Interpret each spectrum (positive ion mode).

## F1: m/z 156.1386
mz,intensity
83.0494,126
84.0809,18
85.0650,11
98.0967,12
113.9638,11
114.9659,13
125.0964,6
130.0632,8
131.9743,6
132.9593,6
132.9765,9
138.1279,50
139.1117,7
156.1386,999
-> Composition C9H18NO+; not identified further. Estimated probability 1.00. RT 23 s.
Fragment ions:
- 83.0494 C5H7O+
- 84.0809 C5H10N+
- 85.0650 C5H9O+
- 98.0967 C6H12N+
- 125.0964 C8H13O+
- 138.1279 C9H16N+
- 139.1117 C9H15O+
- 156.1386 C9H18NO+ precursor

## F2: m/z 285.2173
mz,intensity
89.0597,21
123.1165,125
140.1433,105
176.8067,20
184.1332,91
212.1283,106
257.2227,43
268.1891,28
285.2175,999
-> Tentative composition C15H29N2O3+. Estimated probability 0.81. RT 63 s.
Fragment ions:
- 123.1165 C9H15+
- 140.1433 C9H18N+
- 184.1332 C10H18NO2+
- 212.1283 C11H18NO3+
- 257.2227 C14H29N2O2+
- 285.2175 C15H29N2O3+ precursor

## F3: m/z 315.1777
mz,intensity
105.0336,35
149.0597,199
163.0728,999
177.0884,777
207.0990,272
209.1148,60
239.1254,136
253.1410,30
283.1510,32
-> Composition C12H23N6O4+; not identified further. Another ion of the same compound would help confirm this. Estimated probability 0.93. RT 185 s.
Fragment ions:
- 163.0728 C6H7N6+
- 209.1148 C8H13N6O+
- 239.1254 C9H15N6O2+

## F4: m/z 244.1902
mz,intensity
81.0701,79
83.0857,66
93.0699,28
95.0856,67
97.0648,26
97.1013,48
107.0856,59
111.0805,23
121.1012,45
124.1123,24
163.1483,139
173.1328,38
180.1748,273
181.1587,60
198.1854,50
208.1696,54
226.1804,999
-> Likely formula C13H25NO3 ([M+H]+, ion C13H26NO3+). Likely class: Fatty Acyls. Estimated probability 0.99. RT 217 s.
Candidates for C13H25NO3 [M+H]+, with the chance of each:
- 13-amino-13-oxotridecanoic acid, NC(=O)CCCCCCCCCCCC(=O)O (in silico) 21%
- something else 79%
Fragment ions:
- 81.0701 C6H9+
- 83.0857 C6H11+
- 95.0856 C7H11+
- 97.1013 C7H13+
- 107.0856 C8H11+
- 121.1012 C9H13+
- 163.1483 C12H19+
- 180.1748 C12H22N+
- 181.1587 C12H21O+
- 198.1854 C12H24NO+
- 208.1696 C13H22NO+
- 226.1804 C13H24NO2+

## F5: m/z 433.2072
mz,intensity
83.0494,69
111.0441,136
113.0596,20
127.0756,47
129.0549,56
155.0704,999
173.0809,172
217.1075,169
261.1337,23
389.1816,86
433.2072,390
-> Composition C20H33O10+; not identified further. Likely class: Carboxylic acids and derivatives. Estimated probability 0.94. RT 220 s.
Fragment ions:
- 83.0494 C5H7O+
- 111.0441 C6H7O2+
- 127.0756 C7H11O2+
- 129.0549 C6H9O3+
- 155.0704 C8H11O3+
- 173.0809 C8H13O4+
- 217.1075 C10H17O5+
- 389.1816 C18H29O9+
- 433.2072 C20H33O10+ precursor

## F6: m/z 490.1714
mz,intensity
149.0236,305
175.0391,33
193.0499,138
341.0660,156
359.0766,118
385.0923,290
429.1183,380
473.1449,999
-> Likely formula C24H24O10 ([M+NH4]+, ion C24H28NO10+). Estimated probability 0.98. RT 243 s.
Candidates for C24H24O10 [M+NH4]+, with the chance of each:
- O=C1OCCOCCOC(=O)c2ccc(cc2)C(=O)OCCOCCOC(=O)c2ccc1cc2 22%
- O=C1OCCOCCOC(=O)c2cccc(c2)C(=O)OCCOCCOC(=O)c2cccc1c2 13%
- O=C1OCCOCCOC(=O)c2ccccc2C(=O)OCCOCCOC(=O)c2ccccc21 5%
- something else 60%
Fragment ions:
- 149.0236 C8H5O3+
- 193.0499 C10H9O4+
- 341.0660 C18H13O7+
- 359.0766 C18H15O8+
- 385.0923 C20H17O8+
- 429.1183 C22H21O9+
- 473.1449 C24H25O10+

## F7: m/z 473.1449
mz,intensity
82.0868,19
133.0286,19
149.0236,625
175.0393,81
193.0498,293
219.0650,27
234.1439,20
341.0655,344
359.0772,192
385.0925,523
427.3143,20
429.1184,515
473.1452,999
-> Composition C24H25O10+; not identified further. Likely class: Carboxylic acids and derivatives. Estimated probability 0.96. RT 243 s.
Fragment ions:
- 149.0236 C8H5O3+
- 175.0393 C10H7O3+
- 193.0498 C10H9O4+
- 219.0650 C12H11O4+
- 341.0655 C18H13O7+
- 359.0772 C18H15O8+
- 385.0925 C20H17O8+
- 429.1184 C22H21O9+
- 473.1452 C24H25O10+ precursor

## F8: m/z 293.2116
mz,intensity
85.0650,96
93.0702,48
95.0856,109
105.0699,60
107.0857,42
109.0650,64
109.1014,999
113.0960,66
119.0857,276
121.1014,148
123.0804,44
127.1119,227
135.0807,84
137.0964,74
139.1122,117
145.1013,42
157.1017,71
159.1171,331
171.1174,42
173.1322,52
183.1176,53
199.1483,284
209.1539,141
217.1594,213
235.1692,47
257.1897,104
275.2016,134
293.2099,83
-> Composition C18H29O3+; not identified further. Estimated probability 1.00. RT 260 s.
Fragment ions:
- 85.0650 C5H9O+
- 93.0702 C7H9+
- 95.0856 C7H11+
- 105.0699 C8H9+
- 107.0857 C8H11+
- 109.0650 C7H9O+
- 109.1014 C8H13+
- 113.0960 C7H13O+
- 119.0857 C9H11+
- 121.1014 C9H13+
- 123.0804 C8H11O+
- 127.1119 C8H15O+
- 135.0807 C9H11O+
- 137.0964 C9H13O+
- 139.1122 C9H15O+
- 145.1013 C11H13+
- 157.1017 C12H13+
- 159.1171 C12H15+
- 173.1322 C13H17+
- 199.1483 C15H19+
- 209.1539 C13H21O2+
- 217.1594 C15H21O+
- 235.1692 C15H23O2+
- 257.1897 C18H25O+
- 275.2016 C18H27O2+
- 293.2099 C18H29O3+ precursor

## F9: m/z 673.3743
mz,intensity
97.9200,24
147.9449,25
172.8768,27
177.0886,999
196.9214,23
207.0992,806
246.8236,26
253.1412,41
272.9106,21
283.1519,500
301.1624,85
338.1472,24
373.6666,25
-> Not annotated. RT 265 s.

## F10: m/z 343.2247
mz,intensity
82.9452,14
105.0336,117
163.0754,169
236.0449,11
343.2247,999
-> Composition C20H32NaO3+; not identified further. Another ion of the same compound would help confirm this. Estimated probability 0.97. RT 306 s.
Fragment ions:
- 105.0336 C7H5O+
- 163.0754 C10H11O2+
- 343.2247 C20H32NaO3+ precursor

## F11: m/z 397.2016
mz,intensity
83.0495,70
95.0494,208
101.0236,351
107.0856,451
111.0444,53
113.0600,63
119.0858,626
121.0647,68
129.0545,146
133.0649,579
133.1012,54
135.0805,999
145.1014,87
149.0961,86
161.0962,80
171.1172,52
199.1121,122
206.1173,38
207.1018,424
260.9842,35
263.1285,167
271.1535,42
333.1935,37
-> Tentative composition C24H29O5+. Estimated probability 0.58. RT 331 s.
Fragment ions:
- 83.0495 C5H7O+
- 95.0494 C6H7O+
- 101.0236 C4H5O3+
- 107.0856 C8H11+
- 111.0444 C6H7O2+
- 113.0600 C6H9O2+
- 119.0858 C9H11+
- 121.0647 C8H9O+
- 129.0545 C6H9O3+
- 133.0649 C9H9O+
- 133.1012 C10H13+
- 135.0805 C9H11O+
- 145.1014 C11H13+
- 149.0961 C10H13O+
- 161.0962 C11H13O+
- 171.1172 C13H15+
- 199.1121 C14H15O+
- 207.1018 C12H15O3+
- 263.1285 C15H19O4+
- 271.1535 C14H23O5+

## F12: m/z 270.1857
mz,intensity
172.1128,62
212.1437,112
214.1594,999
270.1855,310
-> Likely formula C18H23NO ([M+H]+, ion C18H24NO+). Likely class: Indoles and derivatives. Estimated probability 0.88. RT 335 s.
Fragment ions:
- 172.1128 C12H14N+
- 212.1437 C15H18N+
- 214.1594 C15H20N+
- 270.1855 C18H24NO+ precursor

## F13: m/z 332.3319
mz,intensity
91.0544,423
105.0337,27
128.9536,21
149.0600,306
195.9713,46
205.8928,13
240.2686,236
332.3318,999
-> Composition C23H42N+; not identified further. Likely class: Benzene and substituted derivatives. Estimated probability 1.00. RT 351 s.
Fragment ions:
- 91.0544 C7H7+
- 240.2686 C16H34N+
- 332.3318 C23H42N+ precursor

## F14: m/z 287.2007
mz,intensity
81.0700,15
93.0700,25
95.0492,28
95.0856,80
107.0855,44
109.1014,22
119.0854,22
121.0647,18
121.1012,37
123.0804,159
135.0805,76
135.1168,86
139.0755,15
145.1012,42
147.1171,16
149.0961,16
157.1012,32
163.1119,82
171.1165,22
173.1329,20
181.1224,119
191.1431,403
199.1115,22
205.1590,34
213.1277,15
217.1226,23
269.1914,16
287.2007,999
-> Composition C19H27O2+; not identified further. Estimated probability 1.00. RT 366 s.
Fragment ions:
- 93.0700 C7H9+
- 95.0492 C6H7O+
- 95.0856 C7H11+
- 107.0855 C8H11+
- 109.1014 C8H13+
- 119.0854 C9H11+
- 121.0647 C8H9O+
- 121.1012 C9H13+
- 123.0804 C8H11O+
- 135.0805 C9H11O+
- 135.1168 C10H15+
- 145.1012 C11H13+
- 157.1012 C12H13+
- 163.1119 C11H15O+
- 171.1165 C13H15+
- 173.1329 C13H17+
- 181.1224 C11H17O2+
- 191.1431 C13H19O+
- 199.1115 C14H15O+
- 205.1590 C14H21O+
- 217.1226 C14H17O2+
- 287.2007 C19H27O2+ precursor

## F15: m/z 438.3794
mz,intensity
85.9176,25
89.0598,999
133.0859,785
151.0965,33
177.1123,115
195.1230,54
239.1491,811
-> Likely formula C23H48O6 ([M+NH4]+, ion C23H52NO6+). Likely class: Organooxygen compounds. Estimated probability 0.90. RT 370 s.
Candidates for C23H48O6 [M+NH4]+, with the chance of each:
- 2-[2-[2-[2-(2-tridecoxyethoxy)ethoxy]ethoxy]ethoxy]ethanol, CCCCCCCCCCCCCOCCOCCOCCOCCOCCO 13%
- CCCCCCCCCCCC(C)OCCOCCOCCOCCOCCO (in silico) 8%
- CCCCCCCC(CCCCC)OCCOCCOCCOCCOCCO 3%
- something else 76%
Fragment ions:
- 195.1230 C8H19O5+
- 239.1491 C10H23O6+

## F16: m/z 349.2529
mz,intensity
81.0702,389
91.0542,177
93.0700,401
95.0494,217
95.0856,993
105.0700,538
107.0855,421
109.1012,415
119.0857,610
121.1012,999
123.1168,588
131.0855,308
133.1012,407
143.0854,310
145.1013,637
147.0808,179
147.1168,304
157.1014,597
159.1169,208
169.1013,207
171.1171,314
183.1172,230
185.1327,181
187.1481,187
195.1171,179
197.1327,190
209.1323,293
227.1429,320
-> Composition C25H33O+; not identified further. Estimated probability 0.91. RT 371 s.
Fragment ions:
- 81.0702 C6H9+
- 91.0542 C7H7+
- 93.0700 C7H9+
- 95.0494 C6H7O+
- 95.0856 C7H11+
- 105.0700 C8H9+
- 107.0855 C8H11+
- 109.1012 C8H13+
- 119.0857 C9H11+
- 121.1012 C9H13+
- 123.1168 C9H15+
- 131.0855 C10H11+
- 133.1012 C10H13+
- 143.0854 C11H11+
- 145.1013 C11H13+
- 147.0808 C10H11O+
- 147.1168 C11H15+
- 157.1014 C12H13+
- 159.1169 C12H15+
- 169.1013 C13H13+
- 171.1171 C13H15+
- 183.1172 C14H15+
- 185.1327 C14H17+
- 187.1481 C14H19+
- 195.1171 C15H15+
- 197.1327 C15H17+
- 209.1323 C16H17+
- 227.1429 C16H19O+

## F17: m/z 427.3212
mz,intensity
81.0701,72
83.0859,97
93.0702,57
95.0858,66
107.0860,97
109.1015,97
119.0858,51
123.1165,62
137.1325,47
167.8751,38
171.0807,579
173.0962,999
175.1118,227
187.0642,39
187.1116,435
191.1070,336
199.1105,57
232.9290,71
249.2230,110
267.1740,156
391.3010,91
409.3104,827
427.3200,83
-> Composition C28H43O3+; not identified further. Estimated probability 1.00. RT 373 s.
Fragment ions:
- 81.0701 C6H9+
- 83.0859 C6H11+
- 93.0702 C7H9+
- 95.0858 C7H11+
- 107.0860 C8H11+
- 109.1015 C8H13+
- 119.0858 C9H11+
- 123.1165 C9H15+
- 137.1325 C10H17+
- 171.0807 C12H11O+
- 173.0962 C12H13O+
- 175.1118 C12H15O+
- 187.1116 C13H15O+
- 191.1070 C12H15O2+
- 267.1740 C19H23O+
- 391.3010 C28H39O+
- 409.3104 C28H41O2+
- 427.3200 C28H43O3+ precursor

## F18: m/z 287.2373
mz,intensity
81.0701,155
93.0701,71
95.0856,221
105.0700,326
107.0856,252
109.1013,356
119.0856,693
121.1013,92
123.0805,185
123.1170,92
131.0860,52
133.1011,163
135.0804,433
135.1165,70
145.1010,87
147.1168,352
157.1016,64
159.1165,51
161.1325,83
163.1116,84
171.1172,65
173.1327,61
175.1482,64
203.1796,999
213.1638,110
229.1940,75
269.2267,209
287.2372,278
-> Composition C20H31O+; not identified further. Estimated probability 1.00. RT 380 s.
Fragment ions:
- 81.0701 C6H9+
- 93.0701 C7H9+
- 95.0856 C7H11+
- 105.0700 C8H9+
- 107.0856 C8H11+
- 109.1013 C8H13+
- 119.0856 C9H11+
- 121.1013 C9H13+
- 123.0805 C8H11O+
- 123.1170 C9H15+
- 131.0860 C10H11+
- 133.1011 C10H13+
- 135.0804 C9H11O+
- 135.1165 C10H15+
- 145.1010 C11H13+
- 147.1168 C11H15+
- 157.1016 C12H13+
- 159.1165 C12H15+
- 161.1325 C12H17+
- 163.1116 C11H15O+
- 171.1172 C13H15+
- 173.1327 C13H17+
- 175.1482 C13H19+
- 203.1796 C15H23+
- 213.1638 C16H21+
- 269.2267 C20H29+
- 287.2372 C20H31O+ precursor

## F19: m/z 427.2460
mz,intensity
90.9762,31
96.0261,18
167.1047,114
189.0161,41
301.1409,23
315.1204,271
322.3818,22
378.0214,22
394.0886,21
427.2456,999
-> Likely formula C24H36O5 ([M+Na]+, ion C24H36NaO5+). Likely class: Benzene and substituted derivatives. Estimated probability 0.94. RT 430 s.
Candidates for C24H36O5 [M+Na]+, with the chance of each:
- CCCCC(CC)COC(=O)c1ccccc1C(=O)OCC(CC)CCC(C)=O (in silico) 8%
- 2-O-octanoyl 1-O-octyl benzene-1,2-dicarboxylate, CCCCCCCCOC(=O)c1ccccc1C(=O)OC(=O)CCCCCCC 5%
- something else 87%
Fragment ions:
- 167.1047 C8H16NaO2+
- 189.0161 C8H6NaO4+
- 301.1409 C16H22NaO4+
- 315.1204 C16H20NaO5+
- 427.2456 C24H36NaO5+ precursor

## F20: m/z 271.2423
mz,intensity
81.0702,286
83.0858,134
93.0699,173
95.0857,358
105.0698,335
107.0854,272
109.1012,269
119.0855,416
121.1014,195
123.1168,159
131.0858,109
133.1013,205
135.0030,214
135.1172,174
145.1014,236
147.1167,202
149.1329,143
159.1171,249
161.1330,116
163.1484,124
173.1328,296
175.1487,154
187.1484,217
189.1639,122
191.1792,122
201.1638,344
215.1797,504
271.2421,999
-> Composition C20H31+; not identified further. Estimated probability 1.00. RT 441 s.
Fragment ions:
- 81.0702 C6H9+
- 83.0858 C6H11+
- 93.0699 C7H9+
- 95.0857 C7H11+
- 105.0698 C8H9+
- 107.0854 C8H11+
- 109.1012 C8H13+
- 119.0855 C9H11+
- 121.1014 C9H13+
- 123.1168 C9H15+
- 131.0858 C10H11+
- 133.1013 C10H13+
- 135.1172 C10H15+
- 145.1014 C11H13+
- 147.1167 C11H15+
- 149.1329 C11H17+
- 159.1171 C12H15+
- 161.1330 C12H17+
- 163.1484 C12H19+
- 173.1328 C13H17+
- 175.1487 C13H19+
- 187.1484 C14H19+
- 189.1639 C14H21+
- 191.1792 C14H23+
- 201.1638 C15H21+
- 215.1797 C16H23+
- 271.2421 C20H31+ precursor

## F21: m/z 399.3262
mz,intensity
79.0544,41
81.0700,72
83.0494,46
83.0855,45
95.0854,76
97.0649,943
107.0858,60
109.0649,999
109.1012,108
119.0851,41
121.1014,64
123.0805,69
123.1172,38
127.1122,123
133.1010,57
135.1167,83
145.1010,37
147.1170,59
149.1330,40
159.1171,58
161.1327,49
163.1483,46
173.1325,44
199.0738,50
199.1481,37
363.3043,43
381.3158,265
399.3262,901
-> Likely formula C27H42O2 ([M+H]+, ion C27H43O2+). Likely class: Steroids and steroid derivatives. Estimated probability 0.93. RT 444 s.
Candidates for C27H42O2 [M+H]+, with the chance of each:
- 3-oxocholest-4-en-26-al, CC(C=O)CCCC(C)C1CCC2C3CCC4=CC(=O)CCC4(C)C3CCC12C 13%
- Cholest-4-ene-3,24-dione, CC(C)C(=O)CCC(C)C1CCC2C3CCC4=CC(=O)CCC4(C)C3CCC12C 7%
- C=CC(C)(C)C(O)C(C)C1CCC2C3CCC4=CC(=O)CCC4(C)C3CCC12C 4%
- C=CC(C)CC(O)C(C)C1CCC2C3CCC4=CC(=O)CCC4(C)C3CCC12C 4%
- something else 72%
Fragment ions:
- 79.0544 C6H7+
- 81.0700 C6H9+
- 83.0494 C5H7O+
- 83.0855 C6H11+
- 95.0854 C7H11+
- 97.0649 C6H9O+
- 107.0858 C8H11+
- 109.0649 C7H9O+
- 109.1012 C8H13+
- 119.0851 C9H11+
- 121.1014 C9H13+
- 123.0805 C8H11O+
- 127.1122 C8H15O+
- 133.1010 C10H13+
- 135.1167 C10H15+
- 147.1170 C11H15+
- 149.1330 C11H17+
- 159.1171 C12H15+
- 161.1327 C12H17+
- 163.1483 C12H19+
- 173.1325 C13H17+
- 363.3043 C27H39+
- 381.3158 C27H41O+
- 399.3262 C27H43O2+ precursor

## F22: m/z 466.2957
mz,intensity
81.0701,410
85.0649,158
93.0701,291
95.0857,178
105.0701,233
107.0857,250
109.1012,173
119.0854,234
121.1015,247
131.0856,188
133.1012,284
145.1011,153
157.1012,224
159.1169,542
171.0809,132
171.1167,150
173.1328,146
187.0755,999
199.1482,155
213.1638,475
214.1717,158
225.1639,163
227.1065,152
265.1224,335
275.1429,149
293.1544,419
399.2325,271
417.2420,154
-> Precursor ion composition C29H40NO4+; no structure assigned. RT 463 s.
Fragment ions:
- 81.0701 C6H9+
- 85.0649 C5H9O+
- 93.0701 C7H9+
- 95.0857 C7H11+
- 105.0701 C8H9+
- 107.0857 C8H11+
- 109.1012 C8H13+
- 119.0854 C9H11+
- 121.1015 C9H13+
- 131.0856 C10H11+
- 133.1012 C10H13+
- 145.1011 C11H13+
- 157.1012 C12H13+
- 159.1169 C12H15+
- 171.0809 C12H11O+
- 171.1167 C13H15+
- 173.1328 C13H17+
- 187.0755 C12H11O2+
- 199.1482 C15H19+
- 213.1638 C16H21+
- 214.1717 C16H22+•
- 225.1639 C17H21+
- 227.1065 C15H15O2+
- 265.1224 C18H17O2+
- 275.1429 C20H19O+
- 293.1544 C20H21O2+
- 399.2325 C28H31O2+
- 417.2420 C28H33O3+

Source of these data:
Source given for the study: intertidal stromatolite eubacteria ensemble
Acquired on: Q Exactive
Preparation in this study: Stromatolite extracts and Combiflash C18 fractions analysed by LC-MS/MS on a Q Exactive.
Setting: intertidal pool
Project: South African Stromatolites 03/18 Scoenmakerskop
